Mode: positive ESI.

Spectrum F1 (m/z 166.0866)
166.086|100 [precursor]
82.066|48 [C5H8N+ (C4H4O2 lost)]
110.097|23 [C7H12N+ (C2O2 lost)]
118.087|23
120.081|4 [C8H10N+ (CH2O2 lost)]
81.058|4
122.082|3
151.061|3
156.957|3
Annotation: Composition C9H12NO2+; not identified further. Confidence 1.00. Eluted at 457 s.

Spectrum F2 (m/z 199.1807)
74.097|100 [C4H12N+ (C7H11NO lost)]
100.076|31 [C5H10NO+ (C6H13N lost)]
199.181|23 [precursor]
83.086|9 [C6H11+ (C5H12N2O lost)]
194.944|7
72.045|6 [C3H6NO+ (C8H17N lost)]
55.055|4
111.109|4
169.919|3
103.961|3
71.946|3
Annotation: Ion C11H23N2O+, likely [M+H]+ of C11H22N2O; structure open. Class: Organic carbonic acids and derivatives. Confidence 0.95. Eluted at 459 s.
Chance of each structure for C11H22N2O [M+H]+: 3-cyclohexyl-1,1-diethylurea, CCN(CC)C(=O)NC1CCCCC1 0.20; not listed 0.80

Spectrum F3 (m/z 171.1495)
89.072|100 [C3H9N2O+ (C6H10 lost)]
72.045|91 [C3H6NO+ (C6H13N lost)]
171.150|85 [precursor]
83.086|31 [C6H11+ (C3H8N2O lost)]
55.055|10 [C4H7+ (C5H12N2O lost)]
148.977|10
107.951|4
162.071|3
89.941|3
Annotation: Ion C9H19N2O+, likely [M+H]+ of C9H18N2O; structure open. Confidence 0.90. Eluted at 459 s.
Chance of each structure for C9H18N2O [M+H]+: 3-Cyclohexyl-1,1-dimethylurea, CN(C)C(=O)NC1CCCCC1 0.28; not listed 0.72

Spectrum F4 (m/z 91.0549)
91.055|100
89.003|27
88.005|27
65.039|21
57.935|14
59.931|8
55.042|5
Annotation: Unknown. Eluted at 460 s.

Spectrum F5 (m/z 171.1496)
89.072|100 [C3H9N2O+ (C6H10 lost)]
72.045|91 [C3H6NO+ (C6H13N lost)]
171.150|84 [precursor]
83.086|24 [C6H11+ (C3H8N2O lost)]
148.977|10
55.055|9 [C4H7+ (C5H12N2O lost)]
125.961|5
100.112|4
89.941|3
76.938|3
56.023|3
Annotation: Ion C9H19N2O+, likely [M+H]+ of C9H18N2O; structure open. Confidence 0.90. Eluted at 465 s.
Chance of each structure for C9H18N2O [M+H]+: 3-Cyclohexyl-1,1-dimethylurea, CN(C)C(=O)NC1CCCCC1 0.28; not listed 0.72

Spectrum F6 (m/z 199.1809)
74.097|100 [C4H12N+ (C7H11NO lost)]
100.076|36 [C5H10NO+ (C6H13N lost)]
199.181|22 [precursor]
194.944|8
83.086|6 [C6H11+ (C5H12N2O lost)]
72.045|6 [C3H6NO+ (C8H17N lost)]
74.917|3
53.987|3
Annotation: Ion C11H23N2O+, likely [M+H]+ of C11H22N2O; structure open. Class: Organic carbonic acids and derivatives. Confidence 0.95. Eluted at 465 s.
Chance of each structure for C11H22N2O [M+H]+: 3-cyclohexyl-1,1-diethylurea, CCN(CC)C(=O)NC1CCCCC1 0.20; not listed 0.80

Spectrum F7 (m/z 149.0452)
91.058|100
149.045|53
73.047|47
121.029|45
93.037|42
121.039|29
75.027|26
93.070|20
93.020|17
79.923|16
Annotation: Unassigned. Eluted at 465 s.

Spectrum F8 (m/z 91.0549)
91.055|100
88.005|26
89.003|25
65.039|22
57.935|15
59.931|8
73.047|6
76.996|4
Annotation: Not annotated. Eluted at 467 s.

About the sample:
Sample origin: Synechococcus elongatus
MS platform: Q Exactive HF
This injection: treatment: CutA protein flow injection; extract: 80% methanol; genotype: wild type
Study: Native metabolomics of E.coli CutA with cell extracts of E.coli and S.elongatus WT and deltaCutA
